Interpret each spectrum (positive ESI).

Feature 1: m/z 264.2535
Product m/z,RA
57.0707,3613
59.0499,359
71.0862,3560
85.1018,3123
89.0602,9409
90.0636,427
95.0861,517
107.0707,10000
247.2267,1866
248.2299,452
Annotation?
C14H34NO3+; most likely C14H30O3 as [M+NH4]+. No structure assigned. Estimated probability 0.97. tR 5.4 min.
Chance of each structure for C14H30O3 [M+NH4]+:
2-(2-decoxyethoxy)ethanol, CCCCCCCCCCOCCOCCO: 24%
2-[2-(8-methylnonoxy)ethoxy]ethanol, CC(C)CCCCCCCOCCOCCO: 8%
2-[2-(7-methylnonoxy)ethoxy]ethanol, CCC(C)CCCCCCOCCOCCO: 4%
something else: 64%
Peaks:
57.0707 C4H9+
71.0862 C5H11+ (loss of C9H23NO3)
85.1018 C6H13+ (loss of C8H21NO3)
95.0861 C7H11+ (loss of C7H23NO3)
107.0707 C4H11O3+ (loss of C10H23N)
247.2267 C14H31O3+ (loss of NH3)

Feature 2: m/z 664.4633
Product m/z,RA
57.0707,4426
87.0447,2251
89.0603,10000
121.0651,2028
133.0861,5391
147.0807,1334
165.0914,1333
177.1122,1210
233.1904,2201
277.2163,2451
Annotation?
C34H66NO11+; most likely C34H62O11 as [M+NH4]+. No structure assigned. Estimated probability 0.97. tR 5.5 min.
Chance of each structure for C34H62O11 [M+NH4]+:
Oxtoxynol-10, CC(C)(C)CC(C)(C)c1ccc(OCCOCCOCCOCCOCCOCCOCCOCCOCCOCCO)cc1: 48%
CCCCCCCCc1ccc(OCCOCCOCCOCCOCCOCCOCCOCCOCCOCCO)cc1: 10%
something else: 42%
Peaks:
57.0707 C4H9+
87.0447 C4H7O2+
89.0603 C4H9O2+
121.0651 C8H9O+
133.0861 C6H13O3+
147.0807 C10H11O+
165.0914 C10H13O2+
177.1122 C8H17O4+
233.1904 C16H25O+
277.2163 C18H29O2+

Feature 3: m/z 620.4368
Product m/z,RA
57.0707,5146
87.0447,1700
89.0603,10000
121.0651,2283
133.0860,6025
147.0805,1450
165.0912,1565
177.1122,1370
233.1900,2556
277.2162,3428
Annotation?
C32H62NO10+; most likely C32H58O10 as [M+NH4]+. No structure assigned. Estimated probability 0.96. tR 5.5 min.
Chance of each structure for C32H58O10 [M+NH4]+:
Igepal CA, CC(C)(C)CC(C)(C)c1ccc(OCCOCCOCCOCCOCCOCCOCCOCCOCCO)cc1: 48%
CCCCCCCCc1ccc(OCCOCCOCCOCCOCCOCCOCCOCCOCCO)cc1: 10%
something else: 42%
Peaks:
57.0707 C4H9+
87.0447 C4H7O2+
89.0603 C4H9O2+
121.0651 C8H9O+
133.0860 C6H13O3+
147.0805 C10H11O+
165.0912 C10H13O2+
177.1122 C8H17O4+
233.1900 C16H25O+
277.2162 C18H29O2+

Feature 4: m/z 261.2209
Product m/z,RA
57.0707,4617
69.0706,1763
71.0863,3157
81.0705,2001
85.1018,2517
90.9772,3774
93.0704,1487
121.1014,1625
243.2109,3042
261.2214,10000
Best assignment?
Ion formula C18H29O+; adduct and structure open. Estimated probability 1.00. tR 5.5 min.
Peaks:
57.0707 C4H9+
69.0706 C5H9+ (loss of C13H20O)
71.0863 C5H11+ (loss of C13H18O)
81.0705 C6H9+ (loss of C12H20O)
85.1018 C6H13+ (loss of C12H16O)
93.0704 C7H9+ (loss of C11H20O)
121.1014 C9H13+ (loss of C9H16O)
243.2109 C18H27+ (loss of H2O)
261.2214 C18H29O+ precursor

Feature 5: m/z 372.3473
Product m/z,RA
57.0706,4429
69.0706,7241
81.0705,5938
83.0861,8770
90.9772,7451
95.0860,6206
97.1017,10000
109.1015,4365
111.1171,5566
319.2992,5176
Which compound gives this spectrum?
Ion formula C22H46NO3+; adduct and structure open. Estimated probability 0.99. tR 5.5 min.
Peaks:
57.0706 C4H9+
69.0706 C5H9+
81.0705 C6H9+
83.0861 C6H11+
95.0860 C7H11+
97.1017 C7H13+
109.1015 C8H13+
111.1171 C8H15+

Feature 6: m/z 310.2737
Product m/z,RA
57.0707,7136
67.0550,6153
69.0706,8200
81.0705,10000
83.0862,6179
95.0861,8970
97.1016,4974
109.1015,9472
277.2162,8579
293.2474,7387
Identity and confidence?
Ion formula C19H36NO2+; adduct and structure open. Estimated probability 1.00. tR 5.6 min.
Peaks:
57.0707 C4H9+
67.0550 C5H7+
69.0706 C5H9+
81.0705 C6H9+
83.0862 C6H11+
95.0861 C7H11+
97.1016 C7H13+
109.1015 C8H13+

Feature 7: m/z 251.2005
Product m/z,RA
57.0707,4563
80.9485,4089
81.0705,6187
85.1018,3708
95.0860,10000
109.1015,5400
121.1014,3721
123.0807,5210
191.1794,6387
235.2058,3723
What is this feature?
Ion formula C16H27O2+; adduct and structure open. Estimated probability 1.00. tR 5.6 min.
Peaks:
57.0707 C4H9+ (loss of C12H18O2)
81.0705 C6H9+ (loss of C10H18O2)
85.1018 C6H13+ (loss of C10H14O2)
95.0860 C7H11+ (loss of C9H16O2)
109.1015 C8H13+ (loss of C8H14O2)
121.1014 C9H13+ (loss of C7H14O2)
123.0807 C8H11O+ (loss of C8H16O)
191.1794 C14H23+ (loss of C2H4O2)

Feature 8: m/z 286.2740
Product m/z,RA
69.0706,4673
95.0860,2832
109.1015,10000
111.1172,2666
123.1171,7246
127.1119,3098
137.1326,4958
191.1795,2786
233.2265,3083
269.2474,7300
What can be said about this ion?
C17H36NO2+; most likely C17H32O2 as [M+NH4]+. No structure assigned. Estimated probability 0.96. tR 5.7 min.
Peaks:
69.0706 C5H9+
95.0860 C7H11+ (loss of C10H25NO2)
109.1015 C8H13+ (loss of C9H23NO2)
111.1172 C8H15+ (loss of C9H21NO2)
123.1171 C9H15+ (loss of C8H21NO2)
127.1119 C8H15O+ (loss of C9H21NO)
137.1326 C10H17+ (loss of C7H19NO2)
191.1795 C14H23+ (loss of C3H13NO2)
233.2265 C17H29+ (loss of 2 H2O + NH3)
269.2474 C17H33O2+ (loss of NH3)

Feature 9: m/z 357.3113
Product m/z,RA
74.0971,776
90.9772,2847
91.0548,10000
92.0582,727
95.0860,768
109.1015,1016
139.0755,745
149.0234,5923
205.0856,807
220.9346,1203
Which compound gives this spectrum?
Ion formula C20H41N2O3+; adduct and structure open. This ion alone may not settle the call. Estimated probability 0.91. tR 5.7 min.
Peaks:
74.0971 C4H12N+
91.0548 C7H7+
95.0860 C7H11+
109.1015 C8H13+
139.0755 C8H11O2+

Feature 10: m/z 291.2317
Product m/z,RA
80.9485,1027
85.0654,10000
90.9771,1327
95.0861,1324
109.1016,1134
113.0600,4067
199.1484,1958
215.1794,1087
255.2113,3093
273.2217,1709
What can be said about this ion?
C19H31O2+; most likely C19H30O2 as [M+H]+. No structure assigned. Estimated probability 0.91. tR 6.0 min.
Chance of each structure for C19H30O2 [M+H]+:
Androsterone, CC12CCC3C(CCC4CC(O)CCC43C)C1CCC2=O: 19%
something else: 81%
Peaks:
85.0654 C5H9O+
95.0861 C7H11+ (loss of C12H20O2)
109.1016 C8H13+ (loss of C11H18O2)
113.0600 C6H9O2+ (loss of C13H22)
215.1794 C16H23+ (loss of C3H8O2)
255.2113 C19H27+ (loss of 2 H2O)
273.2217 C19H29O+ (loss of H2O)

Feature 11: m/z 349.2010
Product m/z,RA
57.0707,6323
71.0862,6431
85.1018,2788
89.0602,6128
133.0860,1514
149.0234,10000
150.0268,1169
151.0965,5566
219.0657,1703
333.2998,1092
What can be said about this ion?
C20H29O5+; most likely C20H28O5 as [M+H]+. No structure assigned. Likely class: Benzene and substituted derivatives. Estimated probability 0.98. tR 6.1 min.
Peaks:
57.0707 C4H9+
71.0862 C5H11+
85.1018 C6H13+
149.0234 C8H5O3+
151.0965 C6H15O4+ (loss of C14H14O)
219.0657 C12H11O4+ (loss of C8H18O)

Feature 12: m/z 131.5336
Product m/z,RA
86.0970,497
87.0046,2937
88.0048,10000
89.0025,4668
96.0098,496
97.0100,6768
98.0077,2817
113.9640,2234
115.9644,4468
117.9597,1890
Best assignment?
Unknown. tR 6.1 min.

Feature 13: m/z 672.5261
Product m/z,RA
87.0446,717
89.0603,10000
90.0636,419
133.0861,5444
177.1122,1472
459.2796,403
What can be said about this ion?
C34H74NO11+; most likely C34H70O11 as [M+NH4]+. No structure assigned. Likely class: Organooxygen compounds. Estimated probability 0.91. tR 6.5 min.
Chance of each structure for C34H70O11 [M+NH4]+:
CCCCCCCCCCCCCCOCCOCCOCCOCCOCCOCCOCCOCCOCCOCCO: 28%
CCCCCCCCCCCCC(C)OCCOCCOCCOCCOCCOCCOCCOCCOCCOCCO (in silico): 5%
something else: 67%
Peaks:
87.0446 C4H7O2+
89.0603 C4H9O2+
133.0861 C6H13O3+
177.1122 C8H17O4+

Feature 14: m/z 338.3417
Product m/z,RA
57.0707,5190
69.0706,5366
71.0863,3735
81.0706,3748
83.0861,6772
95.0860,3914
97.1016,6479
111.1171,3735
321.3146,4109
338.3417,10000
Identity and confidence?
Ion formula C22H44NO+; adduct and structure open. Estimated probability 1.00. tR 6.5 min.
Peaks:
57.0707 C4H9+
69.0706 C5H9+
71.0863 C5H11+
81.0706 C6H9+
83.0861 C6H11+
95.0860 C7H11+
97.1016 C7H13+
111.1171 C8H15+
338.3417 C22H44NO+ precursor

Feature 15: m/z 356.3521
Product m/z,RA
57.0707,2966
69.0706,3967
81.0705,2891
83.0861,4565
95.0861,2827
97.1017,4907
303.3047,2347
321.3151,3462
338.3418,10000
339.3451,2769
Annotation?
C22H46NO2+; most likely C22H45NO2 as [M+H]+. No structure assigned. Likely class: Fatty Acyls. Estimated probability 0.92. tR 6.5 min.
Peaks:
57.0707 C4H9+
69.0706 C5H9+
81.0705 C6H9+
83.0861 C6H11+
95.0861 C7H11+
97.1017 C7H13+
303.3047 C22H39+ (loss of 2 H2O + NH3)
338.3418 C22H44NO+ (loss of H2O)

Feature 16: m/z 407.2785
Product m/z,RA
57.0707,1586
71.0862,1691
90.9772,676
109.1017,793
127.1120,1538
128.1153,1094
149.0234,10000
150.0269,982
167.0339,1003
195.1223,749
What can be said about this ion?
C24H39O5+; most likely C24H38O5 as [M+H]+. No structure assigned. Estimated probability 0.91. tR 6.5 min.
Peaks:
57.0707 C4H9+
71.0862 C5H11+
109.1017 C8H13+
127.1120 C8H15O+
149.0234 C8H5O3+
167.0339 C8H7O4+
195.1223 C8H19O5+

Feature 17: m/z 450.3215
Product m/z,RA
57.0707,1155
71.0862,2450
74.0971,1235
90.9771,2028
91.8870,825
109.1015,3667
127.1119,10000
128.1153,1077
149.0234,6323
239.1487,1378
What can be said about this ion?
Ion formula C26H44NO5+; adduct and structure open. Likely class: Benzene and substituted derivatives. Estimated probability 0.95. tR 6.5 min.
Peaks:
57.0707 C4H9+
71.0862 C5H11+
109.1015 C8H13+
127.1119 C8H15O+
149.0234 C8H5O3+

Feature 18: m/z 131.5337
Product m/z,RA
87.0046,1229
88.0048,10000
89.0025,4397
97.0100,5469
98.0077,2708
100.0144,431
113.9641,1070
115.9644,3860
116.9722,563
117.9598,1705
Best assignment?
No confident match or formula. tR 6.6 min.

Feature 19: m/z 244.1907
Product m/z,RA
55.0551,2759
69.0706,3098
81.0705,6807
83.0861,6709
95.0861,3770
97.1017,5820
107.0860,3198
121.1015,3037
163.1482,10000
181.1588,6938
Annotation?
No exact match. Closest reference: Brassylic acid, O=C(O)CCCCCCCCCCCC(=O)O ([M+H]+ 245.1747), shifted by -0.9840 (+HN -O). Ion C13H26NO3+, neutral C13H25NO3. Reads as O replaced by NH (such as acid to amide). The scaffold is a hypothesis. tR 6.9 min.
Peaks:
55.0551 C4H7+ (loss of C9H19NO3)
69.0706 C5H9+ (loss of C8H17NO3)
81.0705 C6H9+ (loss of C7H17NO3)
83.0861 C6H11+ (loss of C7H15NO3)
95.0861 C7H11+ (loss of C6H15NO3)
97.1017 C7H13+ (loss of C6H13NO3)
107.0860 C8H11+ (loss of C5H15NO3)
121.1015 C9H13+ (loss of C4H13NO3)
163.1482 C12H19+ (loss of CH7NO3)
181.1588 C12H21O+ (loss of CH5NO2)

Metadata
Mass spectrometer: Q Exactive
Study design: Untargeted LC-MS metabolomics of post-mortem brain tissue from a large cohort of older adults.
Sample: run type: blank
Title: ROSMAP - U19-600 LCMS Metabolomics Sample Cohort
Keywords: brain
